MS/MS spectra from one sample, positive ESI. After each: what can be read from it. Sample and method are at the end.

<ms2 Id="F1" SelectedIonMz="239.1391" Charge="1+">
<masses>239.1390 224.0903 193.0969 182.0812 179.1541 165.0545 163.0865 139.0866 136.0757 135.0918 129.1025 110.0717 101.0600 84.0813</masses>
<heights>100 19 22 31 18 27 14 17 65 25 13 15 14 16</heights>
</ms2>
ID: The ion is C12H19N2O3+. RT 24 s.
Peak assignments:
m/z 84.0813 C5H10N+
m/z 101.0600 C5H9O2+
m/z 129.1025 C6H13N2O+
m/z 135.0918 C8H11N2+
m/z 136.0757 C8H10NO+
m/z 139.0866 C7H11N2O+
m/z 163.0865 C9H11N2O+ loss of C3H8O2
m/z 165.0545 C9H9O3+ loss of C3H10N2
m/z 182.0812 C9H12NO3+ loss of C3H7N
m/z 193.0969 C10H13N2O2+ loss of C2H6O
m/z 239.1390 precursor

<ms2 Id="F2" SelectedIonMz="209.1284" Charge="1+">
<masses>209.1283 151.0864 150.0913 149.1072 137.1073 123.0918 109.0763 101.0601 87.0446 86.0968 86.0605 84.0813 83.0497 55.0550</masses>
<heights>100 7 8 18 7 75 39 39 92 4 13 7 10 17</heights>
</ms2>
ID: The ion is C11H17N2O2+. RT 24 s.
Peak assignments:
m/z 55.0550 C4H7+
m/z 83.0497 C5H7O+
m/z 84.0813 C5H10N+
m/z 86.0605 C4H8NO+
m/z 86.0968 C5H12N+
m/z 87.0446 C4H7O2+
m/z 101.0601 C5H9O2+
m/z 109.0763 C6H9N2+
m/z 123.0918 C7H11N2+ loss of C4H6O2
m/z 137.1073 C8H13N2+ loss of C3H4O2
m/z 149.1072 C9H13N2+ loss of C2H4O2
m/z 150.0913 C9H12NO+ loss of C2H5NO
m/z 151.0864 C8H11N2O+ loss of C3H6O
m/z 209.1283 precursor

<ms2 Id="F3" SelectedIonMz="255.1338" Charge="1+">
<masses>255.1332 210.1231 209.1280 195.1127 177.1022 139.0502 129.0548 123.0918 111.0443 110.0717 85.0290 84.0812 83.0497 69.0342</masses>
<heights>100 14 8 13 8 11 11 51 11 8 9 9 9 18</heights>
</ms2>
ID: Ion C12H19N2O4+, likely [M+H]+ of C12H18N2O4; structure open. RT 25 s.
Peak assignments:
m/z 69.0342 C4H5O+
m/z 83.0497 C5H7O+
m/z 84.0812 C5H10N+
m/z 85.0290 C4H5O2+
m/z 111.0443 C6H7O2+
m/z 123.0918 C7H11N2+
m/z 129.0548 C6H9O3+
m/z 139.0502 C6H7N2O2+
m/z 177.1022 C10H13N2O+ loss of C2H6O3
m/z 195.1127 C10H15N2O2+ loss of C2H4O2
m/z 209.1280 C11H17N2O2+ loss of CH2O2
m/z 255.1332 precursor

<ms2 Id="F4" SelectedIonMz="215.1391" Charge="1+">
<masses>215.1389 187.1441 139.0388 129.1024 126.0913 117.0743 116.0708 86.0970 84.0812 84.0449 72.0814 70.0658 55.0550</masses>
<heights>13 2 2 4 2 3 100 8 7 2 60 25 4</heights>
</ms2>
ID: Valylproline, C10H18N2O3, [M+H]+, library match (level 2). SMILES CC(C)C(N)C(=O)N1CCCC1C(=O)O. (Organic acids and derivatives / Carboxylic acids and derivatives). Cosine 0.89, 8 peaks. RT 25 s.
Peak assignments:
m/z 55.0550 C4H7+
m/z 70.0658 C4H8N+ pyrrolinium (proline/pyrrolidine immonium)
m/z 72.0814 C4H10N+ valine immonium
m/z 84.0449 C4H6NO+
m/z 84.0812 C5H10N+
m/z 86.0970 C5H12N+
m/z 116.0708 C5H10NO2+ (piece *N1CCCC1C(=O)O)
m/z 129.1024 C6H13N2O+ loss of C4H6O2
m/z 215.1389 precursor

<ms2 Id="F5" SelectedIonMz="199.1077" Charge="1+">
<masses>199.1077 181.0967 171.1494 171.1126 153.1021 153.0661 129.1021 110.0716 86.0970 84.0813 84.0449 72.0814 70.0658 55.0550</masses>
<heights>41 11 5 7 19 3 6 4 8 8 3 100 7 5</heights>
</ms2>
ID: The ion is C9H15N2O3+. RT 28 s.
Peak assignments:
m/z 55.0550 C4H7+
m/z 70.0658 C4H8N+
m/z 72.0814 C4H10N+
m/z 84.0813 C5H10N+
m/z 86.0970 C5H12N+
m/z 129.1021 C6H13N2O+ loss of C3H2O2
m/z 153.1021 C8H13N2O+ loss of CH2O2
m/z 171.1126 C8H15N2O2+ loss of CO
m/z 181.0967 C9H13N2O2+ loss of H2O
m/z 199.1077 precursor
Possible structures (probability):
1-[(2S)-2-amino-3-methylbutanoyl]pyrrolidine-2,5-dione, CC(C)C(N)C(=O)N1C(=O)CCC1=O as [M+H]+: 0.10
2-[(2-acetamidoacetyl)amino]-3-methylbutanoic acid, CC(=O)NCC(=O)NC(C(=O)O)C(C)C as [M+H-H2O]+: 0.03
CC(=O)C1NC(=O)C(C(C)C)NC1=O as [M+H]+ (in silico): 0.03
none of these: 0.84

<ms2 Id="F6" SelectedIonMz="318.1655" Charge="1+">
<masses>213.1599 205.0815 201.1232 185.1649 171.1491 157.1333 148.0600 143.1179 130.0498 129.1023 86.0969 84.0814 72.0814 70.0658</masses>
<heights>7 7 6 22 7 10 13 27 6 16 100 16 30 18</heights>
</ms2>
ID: Ion C13H24N3O6+, likely [M+H]+ of C13H23N3O6; structure open. Class: Polypeptides. RT 30 s.
Peak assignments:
m/z 70.0658 C4H8N+
m/z 72.0814 C4H10N+
m/z 84.0814 C5H10N+
m/z 86.0969 C5H12N+
m/z 129.1023 C6H13N2O+
m/z 130.0498 C5H8NO3+
m/z 143.1179 C7H15N2O+
m/z 148.0600 C5H10NO4+
m/z 157.1333 C8H17N2O+
m/z 171.1491 C9H19N2O+
m/z 185.1649 C10H21N2O+
m/z 201.1232 C9H17N2O3+
m/z 205.0815 C7H13N2O5+
m/z 213.1599 C11H21N2O2+

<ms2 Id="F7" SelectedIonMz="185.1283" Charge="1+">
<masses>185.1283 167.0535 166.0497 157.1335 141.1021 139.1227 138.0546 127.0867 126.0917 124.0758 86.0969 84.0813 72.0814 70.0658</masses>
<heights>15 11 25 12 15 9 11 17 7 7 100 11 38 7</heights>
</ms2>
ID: The ion is C9H17N2O2+. RT 31 s.
Peak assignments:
m/z 70.0658 C4H8N+
m/z 72.0814 C4H10N+
m/z 84.0813 C5H10N+
m/z 86.0969 C5H12N+ loss of C4H5NO2
m/z 124.0758 C7H10NO+ loss of C2H7NO
m/z 126.0917 C7H12NO+ loss of C2H5NO
m/z 127.0867 C6H11N2O+ loss of C3H6O
m/z 139.1227 C8H15N2+ loss of CH2O2
m/z 141.1021 C7H13N2O+ loss of C2H4O
m/z 157.1335 C8H17N2O+ loss of CO
m/z 185.1283 precursor

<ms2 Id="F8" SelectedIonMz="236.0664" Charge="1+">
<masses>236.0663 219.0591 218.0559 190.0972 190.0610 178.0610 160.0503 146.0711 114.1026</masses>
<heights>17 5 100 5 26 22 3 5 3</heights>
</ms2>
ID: Ion C10H10N3O4+, likely [M+H]+ of C10H9N3O4; structure open. RT 31 s.
Peak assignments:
m/z 146.0711 C8H8N3+ loss of C2H2O4
m/z 178.0610 C8H8N3O2+ loss of C2H2O2
m/z 190.0610 C9H8N3O2+ loss of CH2O2
m/z 218.0559 C10H8N3O3+ loss of H2O
m/z 236.0663 precursor

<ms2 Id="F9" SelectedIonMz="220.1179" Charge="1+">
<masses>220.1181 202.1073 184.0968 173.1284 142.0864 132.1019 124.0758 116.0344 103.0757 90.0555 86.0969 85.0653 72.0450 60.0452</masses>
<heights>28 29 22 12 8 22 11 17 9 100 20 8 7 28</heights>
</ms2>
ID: Level 3: C9H17NO5 | [M+H]+ | pantothenic acid or isomer | CC(C)(CO)C(O)C(=O)NCCC(=O)O. Compound class: Organooxygen compounds. RT 32 s.
Peak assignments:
m/z 72.0450 C3H6NO+
m/z 85.0653 C5H9O+
m/z 86.0969 C5H12N+
m/z 90.0555 C3H8NO2+
m/z 103.0757 C5H11O2+
m/z 116.0344 C4H6NO3+
m/z 124.0758 C7H10NO+ loss of C2H8O4
m/z 142.0864 C7H12NO2+ loss of C2H6O3
m/z 184.0968 C9H14NO3+ loss of 2 H2O
m/z 202.1073 C9H16NO4+ loss of H2O
m/z 220.1181 precursor

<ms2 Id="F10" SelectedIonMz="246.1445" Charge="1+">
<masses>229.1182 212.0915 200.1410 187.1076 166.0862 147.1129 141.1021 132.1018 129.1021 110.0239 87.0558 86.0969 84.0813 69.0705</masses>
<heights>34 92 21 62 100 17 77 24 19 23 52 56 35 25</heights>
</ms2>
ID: Level 3: related to the [M+H]+ ion of aspartylleucine, CC(C)CC(NC(=O)C(N)CC(=O)O)C(=O)O, with +HN -O (-0.9840 Da). Formula C10H19N3O4, [M+H]+. Treat the relationship as a lead only. RT 32 s.
Peak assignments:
m/z 69.0705 C5H9+
m/z 84.0813 C5H10N+
m/z 86.0969 C5H12N+
m/z 87.0558 C3H7N2O+
m/z 110.0239 C5H4NO2+
m/z 129.1021 C6H13N2O+
m/z 132.1018 C6H14NO2+
m/z 141.1021 C7H13N2O+
m/z 166.0862 C9H12NO2+ loss of CH8N2O2
m/z 187.1076 C8H15N2O3+ loss of C2H5NO
m/z 229.1182 C10H17N2O4+ loss of NH3

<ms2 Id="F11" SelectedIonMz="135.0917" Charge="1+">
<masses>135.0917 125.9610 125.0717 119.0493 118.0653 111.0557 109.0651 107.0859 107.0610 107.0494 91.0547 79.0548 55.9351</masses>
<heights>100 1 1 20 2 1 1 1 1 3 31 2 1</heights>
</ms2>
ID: The ion is C8H11N2+. RT 33 s.
Peak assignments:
m/z 79.0548 C6H7+ loss of C2H4N2
m/z 91.0547 C7H7+ loss of CH4N2
m/z 118.0653 C8H8N+ loss of NH3
m/z 135.0917 precursor

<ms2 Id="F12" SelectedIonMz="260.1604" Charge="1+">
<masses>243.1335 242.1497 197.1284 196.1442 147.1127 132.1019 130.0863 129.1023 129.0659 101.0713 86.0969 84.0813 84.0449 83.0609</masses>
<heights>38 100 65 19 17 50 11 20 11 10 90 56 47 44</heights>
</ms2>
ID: Ion C11H22N3O4+, likely [M+H]+ of C11H21N3O4; structure open. Class: Carboxylic acids and derivatives. RT 33 s.
Peak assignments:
m/z 83.0609 C4H7N2+
m/z 84.0449 C4H6NO+
m/z 84.0813 C5H10N+
m/z 86.0969 C5H12N+
m/z 101.0713 C4H9N2O+
m/z 129.0659 C5H9N2O2+
m/z 129.1023 C6H13N2O+
m/z 130.0863 C6H12NO2+
m/z 132.1019 C6H14NO2+
m/z 147.1127 C6H15N2O2+
m/z 196.1442 C10H18N3O+ loss of CH2O2 + H2O
m/z 197.1284 C10H17N2O2+ loss of CH5NO2
m/z 242.1497 C11H20N3O3+ loss of H2O
m/z 243.1335 C11H19N2O4+ loss of NH3
Possible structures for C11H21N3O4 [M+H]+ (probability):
Gln-Ile, CCC(C)C(NC(=O)C(N)CCC(N)=O)C(=O)O: 0.10
Gln-Leu, CC(C)CC(NC(=O)C(N)CCC(N)=O)C(=O)O: 0.06
none of these: 0.84

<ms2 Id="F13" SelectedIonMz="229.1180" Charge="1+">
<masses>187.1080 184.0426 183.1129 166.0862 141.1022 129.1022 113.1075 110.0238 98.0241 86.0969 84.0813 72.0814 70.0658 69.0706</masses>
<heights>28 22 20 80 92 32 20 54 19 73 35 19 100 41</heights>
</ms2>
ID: The ion is C10H17N2O4+. Class: Carboxylic acids and derivatives. RT 35 s.
Peak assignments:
m/z 69.0706 C5H9+
m/z 70.0658 C4H8N+
m/z 72.0814 C4H10N+
m/z 84.0813 C5H10N+
m/z 86.0969 C5H12N+
m/z 98.0241 C4H4NO2+
m/z 110.0238 C5H4NO2+
m/z 113.1075 C6H13N2+
m/z 129.1022 C6H13N2O+
m/z 141.1022 C7H13N2O+ loss of C3H4O3
m/z 166.0862 C9H12NO2+ loss of CH5NO2
m/z 183.1129 C9H15N2O2+ loss of CH2O2
m/z 187.1080 C8H15N2O3+ loss of C2H2O

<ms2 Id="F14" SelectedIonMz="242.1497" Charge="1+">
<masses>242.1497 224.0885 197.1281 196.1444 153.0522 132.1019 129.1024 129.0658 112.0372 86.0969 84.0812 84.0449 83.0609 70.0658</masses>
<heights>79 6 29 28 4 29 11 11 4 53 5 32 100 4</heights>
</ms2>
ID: The ion is C11H20N3O3+. Class: Carboxylic acids and derivatives. RT 35 s.
Peak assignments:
m/z 70.0658 C4H8N+
m/z 83.0609 C4H7N2+
m/z 84.0449 C4H6NO+
m/z 84.0812 C5H10N+
m/z 86.0969 C5H12N+
m/z 129.0658 C5H9N2O2+
m/z 129.1024 C6H13N2O+
m/z 132.1019 C6H14NO2+
m/z 196.1444 C10H18N3O+ loss of CH2O2
m/z 197.1281 C10H17N2O2+ loss of CH3NO
m/z 242.1497 precursor

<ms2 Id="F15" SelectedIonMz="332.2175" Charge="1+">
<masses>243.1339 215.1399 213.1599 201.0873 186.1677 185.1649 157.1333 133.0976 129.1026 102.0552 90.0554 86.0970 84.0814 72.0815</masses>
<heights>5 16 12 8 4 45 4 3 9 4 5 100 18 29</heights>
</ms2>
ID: Ion C15H30N3O5+, likely [M+H]+ of C15H29N3O5; structure open. RT 37 s.
Peak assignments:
m/z 72.0815 C4H10N+
m/z 84.0814 C5H10N+
m/z 86.0970 C5H12N+
m/z 90.0554 C3H8NO2+
m/z 129.1026 C6H13N2O+
m/z 185.1649 C10H21N2O+
m/z 201.0873 C8H13N2O4+
m/z 213.1599 C11H21N2O2+
m/z 215.1399 C10H19N2O3+
m/z 243.1339 C11H19N2O4+ loss of C4H11NO
Possible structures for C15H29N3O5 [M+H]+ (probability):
Leu-Val-Thr, CC(C)CC(N)C(=O)NC(C(=O)NC(C(=O)O)C(C)O)C(C)C: 0.09
Ile-Val-Thr, CCC(C)C(N)C(=O)NC(C(=O)NC(C(=O)O)C(C)O)C(C)C: 0.03
none of these: 0.88

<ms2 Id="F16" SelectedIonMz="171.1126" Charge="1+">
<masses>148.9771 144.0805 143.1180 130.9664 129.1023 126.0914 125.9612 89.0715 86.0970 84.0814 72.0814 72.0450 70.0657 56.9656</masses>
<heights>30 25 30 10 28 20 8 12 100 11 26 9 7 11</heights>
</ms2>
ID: The ion is C8H15N2O2+. RT 38 s.
Peak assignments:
m/z 70.0657 C4H8N+
m/z 72.0450 C3H6NO+ loss of C5H9NO
m/z 72.0814 C4H10N+ loss of C4H5NO2
m/z 84.0814 C5H10N+ loss of C3H5NO2
m/z 86.0970 C5H12N+ loss of C3H3NO2
m/z 89.0715 C3H9N2O+ loss of C5H6O
m/z 126.0914 C7H12NO+ loss of CH3NO
m/z 129.1023 C6H13N2O+ loss of C2H2O
m/z 143.1180 C7H15N2O+ loss of CO

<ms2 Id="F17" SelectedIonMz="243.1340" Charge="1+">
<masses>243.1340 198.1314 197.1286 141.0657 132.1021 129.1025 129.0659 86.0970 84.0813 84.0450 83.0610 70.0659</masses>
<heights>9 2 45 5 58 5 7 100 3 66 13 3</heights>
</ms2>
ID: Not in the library, but it fragments like Pyroglutamylvaline (CC(C)C(NC(=O)C1CCC(=O)N1)C(=O)O) offset by +14.0157 = +CH2. Ion C11H19N2O4+, neutral C11H18N2O4. Reads as one more CH2 (methylated form or homolog). The formula is firmer than the structure. RT 38 s.
Peak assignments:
m/z 70.0659 C4H8N+
m/z 84.0450 C4H6NO+
m/z 84.0813 C5H10N+
m/z 86.0970 C5H12N+
m/z 129.0659 C5H9N2O2+
m/z 132.1021 C6H14NO2+
m/z 197.1286 C10H17N2O2+ loss of CH2O2
m/z 243.1340 precursor

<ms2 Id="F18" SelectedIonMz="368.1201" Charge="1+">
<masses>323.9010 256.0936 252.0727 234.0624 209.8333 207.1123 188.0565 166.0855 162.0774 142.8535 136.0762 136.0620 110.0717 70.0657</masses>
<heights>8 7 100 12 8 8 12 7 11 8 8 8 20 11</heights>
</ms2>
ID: Ion C14H18N5O7+, likely [M+H]+ of C14H17N5O7; structure open. Class: Purine nucleosides. RT 39 s.
Peak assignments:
m/z 70.0657 C4H8N+
m/z 110.0717 C5H8N3+
m/z 136.0620 C5H6N5+
m/z 136.0762 C8H10NO+
m/z 188.0565 C8H6N5O+
m/z 207.1123 C11H15N2O2+
m/z 234.0624 C9H8N5O3+
m/z 252.0727 C9H10N5O4+
m/z 256.0936 C10H14N3O5+
Possible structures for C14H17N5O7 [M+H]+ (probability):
O=C(O)CC(Nc1ncnc2c1ncn2C1CC(O)C(CO)O1)C(=O)O (in silico): 0.20
none of these: 0.80

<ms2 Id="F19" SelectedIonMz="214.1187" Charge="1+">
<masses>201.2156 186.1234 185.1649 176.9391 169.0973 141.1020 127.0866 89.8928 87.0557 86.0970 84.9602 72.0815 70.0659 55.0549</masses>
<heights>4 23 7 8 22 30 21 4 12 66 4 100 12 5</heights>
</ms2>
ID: The ion is C9H16N3O3+. Class: Carboxylic acids and derivatives. RT 45 s.
Peak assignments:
m/z 55.0549 C4H7+
m/z 70.0659 C4H8N+
m/z 72.0815 C4H10N+
m/z 86.0970 C5H12N+
m/z 87.0557 C3H7N2O+
m/z 127.0866 C6H11N2O+ loss of C3H5NO2
m/z 141.1020 C7H13N2O+ loss of C2H3NO2
m/z 169.0973 C8H13N2O2+ loss of CH3NO
m/z 186.1234 C8H16N3O2+ loss of CO
Possible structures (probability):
Asn-Val, CC(C)C(NC(=O)C(N)CC(N)=O)C(=O)O as [M+H-H2O]+: 0.14
2-[(2S,5S)-3,6-dioxo-5-propan-2-ylpiperazin-2-yl]acetamide, CC(C)C1NC(=O)C(CC(N)=O)NC1=O as [M+H]+ (in silico): 0.07
none of these: 0.79

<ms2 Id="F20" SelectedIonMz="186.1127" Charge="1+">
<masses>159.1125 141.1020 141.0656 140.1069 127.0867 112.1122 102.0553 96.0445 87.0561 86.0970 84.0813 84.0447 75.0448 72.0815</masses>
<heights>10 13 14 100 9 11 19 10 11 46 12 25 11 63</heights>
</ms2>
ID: The ion is C9H16NO3+. RT 46 s.
Peak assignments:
m/z 72.0815 C4H10N+
m/z 75.0448 C3H7O2+
m/z 84.0447 C4H6NO+
m/z 84.0813 C5H10N+
m/z 86.0970 C5H12N+
m/z 96.0445 C5H6NO+ loss of C4H10O2
m/z 102.0553 C4H8NO2+ loss of C5H8O
m/z 112.1122 C7H14N+ loss of C2H2O3
m/z 140.1069 C8H14NO+ loss of CH2O2

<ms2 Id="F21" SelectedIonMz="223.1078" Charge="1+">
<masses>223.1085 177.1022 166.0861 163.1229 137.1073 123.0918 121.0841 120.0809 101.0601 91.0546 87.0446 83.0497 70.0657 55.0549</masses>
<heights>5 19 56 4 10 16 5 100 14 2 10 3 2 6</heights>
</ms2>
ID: Formula C11H14N2O3, ion [M+H]+. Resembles Glycyl-L-phenylalanine (NCC(=O)NC(Cc1ccccc1)C(=O)O) but not peak for peak; possibly an isomer. (Organic acids and derivatives > Carboxylic acids and derivatives). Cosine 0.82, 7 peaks. RT 47 s.
Peak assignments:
m/z 120.0809 C8H10N+
m/z 166.0861 C9H12NO2+ loss of C2H3NO
m/z 177.1022 C10H13N2O+ loss of CH2O2
m/z 223.1085 precursor

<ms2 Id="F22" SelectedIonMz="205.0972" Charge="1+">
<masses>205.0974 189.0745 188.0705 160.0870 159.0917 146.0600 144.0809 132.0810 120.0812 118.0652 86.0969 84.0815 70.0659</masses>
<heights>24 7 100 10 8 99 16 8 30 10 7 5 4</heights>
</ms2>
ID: [M+H]+, C11H12N2O2, c1ccc2c(CC(N)C(=O)O)c[nH]c2c1, Tryptophan [level 2] Ambiguous: O=C(O)CNCc1c[nH]c2ccccc12 fits too. (Organoheterocyclic compounds > Indoles and derivatives). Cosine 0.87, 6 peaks. RT 48 s.
Peak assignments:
m/z 118.0652 C8H8N+ loss of C3H5NO2
m/z 132.0810 C9H10N+ loss of C2H3NO2
m/z 144.0809 C10H10N+ loss of CH3NO2
m/z 146.0600 C9H8NO+ loss of C2H5NO
m/z 159.0917 C10H11N2+ loss of CH2O2
m/z 188.0705 C11H10NO2+ loss of NH3
m/z 205.0974 precursor

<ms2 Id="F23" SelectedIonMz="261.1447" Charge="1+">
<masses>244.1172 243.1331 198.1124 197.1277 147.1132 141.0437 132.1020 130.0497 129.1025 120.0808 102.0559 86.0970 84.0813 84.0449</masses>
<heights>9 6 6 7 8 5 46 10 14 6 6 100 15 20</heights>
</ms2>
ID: Level 3: C11H20N2O5 | [M+H]+ | gamma-Glutamylleucine or isomer | CC(C)CC(NC(=O)CCC(N)C(=O)O)C(=O)O. (Organic acids and derivatives > Carboxylic acids and derivatives). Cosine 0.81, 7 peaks. RT 48 s.
Peak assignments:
m/z 84.0449 C4H6NO+
m/z 86.0970 C5H12N+
m/z 102.0559 C4H8NO2+
m/z 130.0497 C5H8NO3+
m/z 132.1020 C6H14NO2+
m/z 198.1124 C10H16NO3+ loss of CH5NO2

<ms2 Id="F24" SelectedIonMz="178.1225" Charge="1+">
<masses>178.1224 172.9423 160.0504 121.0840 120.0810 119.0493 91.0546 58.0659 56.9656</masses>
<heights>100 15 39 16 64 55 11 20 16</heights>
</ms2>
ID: The ion is C11H16NO+. RT 53 s.
Peak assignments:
m/z 58.0659 C3H8N+
m/z 91.0546 C7H7+ loss of C4H9NO
m/z 119.0493 C8H7O+ loss of C3H9N
m/z 120.0810 C8H10N+ loss of C3H6O
m/z 178.1224 precursor
Possible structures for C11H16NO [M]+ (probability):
(2-formylphenyl)methyl-trimethylazanium, C[N+](C)(C)Cc1ccccc1C=O: 0.38
trimethyl(phenacyl)azanium, C[N+](C)(C)CC(=O)c1ccccc1: 0.17
(3-formylphenyl)methyl-trimethylazanium, C[N+](C)(C)Cc1cccc(C=O)c1: 0.05
(4-formylphenyl)methyl-trimethylazanium, C[N+](C)(C)Cc1ccc(C=O)cc1: 0.05
trimethyl-(4-methylbenzoyl)azanium, Cc1ccc(C(=O)[N+](C)(C)C)cc1: 0.04
none of these: 0.31

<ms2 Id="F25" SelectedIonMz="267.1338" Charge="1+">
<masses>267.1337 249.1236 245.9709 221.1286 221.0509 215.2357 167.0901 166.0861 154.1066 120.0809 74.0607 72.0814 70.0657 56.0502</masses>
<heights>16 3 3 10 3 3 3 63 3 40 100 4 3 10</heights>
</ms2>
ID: [M+H]+, C13H18N2O4, CC(O)C(N)C(=O)NC(Cc1ccccc1)C(=O)O, H-Thr-Phe-OH [level 2]. Compound class: Carboxylic acids and derivatives. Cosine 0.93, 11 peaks. RT 57 s.
Peak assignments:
m/z 56.0502 C3H6N+
m/z 70.0657 C4H8N+
m/z 72.0814 C4H10N+
m/z 74.0607 C3H8NO+
m/z 120.0809 C8H10N+ phenylalanine immonium
m/z 166.0861 C9H12NO2+ (piece *NC(Cc1ccccc1)C(=O)O)
m/z 221.1286 C12H17N2O2+ loss of CH2O2
m/z 249.1236 C13H17N2O3+ loss of H2O
m/z 267.1337 precursor

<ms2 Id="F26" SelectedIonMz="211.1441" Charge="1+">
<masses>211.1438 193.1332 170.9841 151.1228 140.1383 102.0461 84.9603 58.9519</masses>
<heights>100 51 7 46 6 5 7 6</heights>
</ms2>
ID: Ion C11H19N2O2+, likely [M+H]+ of C11H18N2O2; structure open. RT 59 s.
Peak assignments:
m/z 102.0461 C8H6+•
m/z 151.1228 C9H15N2+ loss of C2H4O2
m/z 193.1332 C11H17N2O+ loss of H2O
m/z 211.1438 precursor

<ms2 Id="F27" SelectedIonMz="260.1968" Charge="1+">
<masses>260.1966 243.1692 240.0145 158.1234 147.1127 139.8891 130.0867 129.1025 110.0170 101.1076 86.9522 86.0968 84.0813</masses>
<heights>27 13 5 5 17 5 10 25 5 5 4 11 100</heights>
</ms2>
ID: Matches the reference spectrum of H-Lys-Leu-OH. Formula C12H25N3O3, ion [M+H]+, structure CC(C)CC(NC(=O)C(N)CCCCN)C(=O)O. The isomer Lysyl-Isoleucine (CCC(C)C(NC(=O)C(N)CCCCN)C(=O)O) fits about as well. Compound class: Organic acids and derivatives / Carboxylic acids and derivatives. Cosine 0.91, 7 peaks. RT 73 s.
Peak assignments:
m/z 84.0813 C5H10N+
m/z 86.0968 C5H12N+
m/z 101.1076 C5H13N2+
m/z 129.1025 C6H13N2O+
m/z 130.0867 C6H12NO2+
m/z 147.1127 C6H15N2O2+
m/z 260.1966 precursor

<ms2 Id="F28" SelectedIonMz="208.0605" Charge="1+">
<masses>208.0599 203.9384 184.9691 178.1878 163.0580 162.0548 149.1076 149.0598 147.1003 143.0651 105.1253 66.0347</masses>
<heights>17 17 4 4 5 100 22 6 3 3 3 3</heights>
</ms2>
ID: Ion C10H10NO4+, likely [M+H]+ of C10H9NO4; structure open. RT 84 s.
Peak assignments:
m/z 149.0598 C9H9O2+ loss of CHNO2
m/z 162.0548 C9H8NO2+ loss of CH2O2
m/z 208.0599 precursor

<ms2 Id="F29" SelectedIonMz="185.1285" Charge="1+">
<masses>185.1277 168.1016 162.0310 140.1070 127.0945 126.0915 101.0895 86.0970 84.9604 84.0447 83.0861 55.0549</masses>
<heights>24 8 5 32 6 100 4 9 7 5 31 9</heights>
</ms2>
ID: The ion is C9H17N2O2+. RT 95 s.
Peak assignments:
m/z 55.0549 C4H7+
m/z 83.0861 C6H11+
m/z 84.0447 C4H6NO+
m/z 86.0970 C5H12N+ loss of C4H5NO2
m/z 126.0915 C7H12NO+ loss of C2H5NO
m/z 140.1070 C8H14NO+ loss of CH3NO
m/z 168.1016 C9H14NO2+ loss of NH3
m/z 185.1277 precursor

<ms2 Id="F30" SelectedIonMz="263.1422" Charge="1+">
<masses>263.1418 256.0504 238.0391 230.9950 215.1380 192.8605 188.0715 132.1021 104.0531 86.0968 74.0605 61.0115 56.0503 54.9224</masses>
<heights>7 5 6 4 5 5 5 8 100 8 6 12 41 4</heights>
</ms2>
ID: Ion C11H23N2O3S+, likely [M+H]+ of C11H22N2O3S; structure open. Class: Carboxylic acids and derivatives. RT 98 s.
Peak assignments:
m/z 56.0503 C3H6N+
m/z 61.0115 C2H5S+
m/z 74.0605 C3H8NO+
m/z 86.0968 C5H12N+
m/z 104.0531 C4H10NS+
m/z 132.1021 C6H14NO2+
m/z 263.1418 precursor
Possible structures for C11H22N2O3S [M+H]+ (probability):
methionylisoleucine, CCC(C)C(NC(=O)C(N)CCSC)C(=O)O: 0.30
Met-Leu, CSCCC(N)C(=O)NC(CC(C)C)C(=O)O: 0.17
none of these: 0.53

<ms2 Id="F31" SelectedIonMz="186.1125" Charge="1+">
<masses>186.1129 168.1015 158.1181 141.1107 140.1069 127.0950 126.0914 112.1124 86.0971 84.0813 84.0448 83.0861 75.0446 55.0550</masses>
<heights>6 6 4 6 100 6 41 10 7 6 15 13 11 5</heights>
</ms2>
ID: Ion C9H16NO3+, likely [M+H]+ of C9H15NO3; structure open. Class: Carboxylic acids and derivatives. RT 101 s.
Peak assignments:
m/z 55.0550 C4H7+
m/z 75.0446 C3H7O2+
m/z 83.0861 C6H11+
m/z 84.0448 C4H6NO+
m/z 84.0813 C5H10N+
m/z 86.0971 C5H12N+
m/z 112.1124 C7H14N+ loss of C2H2O3
m/z 126.0914 C7H12NO+ loss of C2H4O2
m/z 140.1069 C8H14NO+ loss of CH2O2
m/z 168.1015 C9H14NO2+ loss of H2O
m/z 186.1129 precursor

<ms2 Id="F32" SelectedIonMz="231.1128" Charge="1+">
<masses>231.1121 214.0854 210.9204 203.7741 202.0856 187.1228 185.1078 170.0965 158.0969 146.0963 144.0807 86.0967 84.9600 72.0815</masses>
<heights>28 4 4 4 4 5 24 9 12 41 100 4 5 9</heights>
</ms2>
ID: Ion C13H15N2O2+, likely [M+H]+ of C13H14N2O2; structure open. RT 102 s.
Peak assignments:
m/z 72.0815 C4H10N+
m/z 144.0807 C10H10N+ loss of C3H5NO2
m/z 146.0963 C10H12N+ loss of C3H3NO2
m/z 158.0969 C11H12N+ loss of C2H3NO2
m/z 170.0965 C12H12N+ loss of CH3NO2
m/z 185.1078 C12H13N2+ loss of CH2O2
m/z 187.1228 C12H15N2+ loss of CO2
m/z 231.1121 precursor

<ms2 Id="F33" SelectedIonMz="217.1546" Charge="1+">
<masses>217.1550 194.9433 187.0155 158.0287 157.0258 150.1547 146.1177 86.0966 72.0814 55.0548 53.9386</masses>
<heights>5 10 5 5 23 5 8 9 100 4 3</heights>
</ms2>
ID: Ion C10H21N2O3+, likely [M+H]+ of C10H20N2O3; structure open. Class: Carboxylic acids and derivatives. RT 111 s.
Peak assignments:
m/z 72.0814 C4H10N+
m/z 86.0966 C5H12N+
m/z 146.1177 C7H16NO2+ loss of C3H5NO
m/z 217.1550 precursor

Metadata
Organism or sample type: Rattus norvegicus
Mass spectrometer: Q Exactive
Sleep: sleep deprivation
Treatment: prebiotic diet (GOS and polydextrose)
Extract: methanol-water methanol-water (1:1)
Method: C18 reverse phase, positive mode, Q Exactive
Time: time point 4
Material: feces
Latitude and longitude as deposited: 42.06 N, 87.67 W
Strain: Sprague Dawley
Study: ONR Primary - Stool and Plasma
Keywords: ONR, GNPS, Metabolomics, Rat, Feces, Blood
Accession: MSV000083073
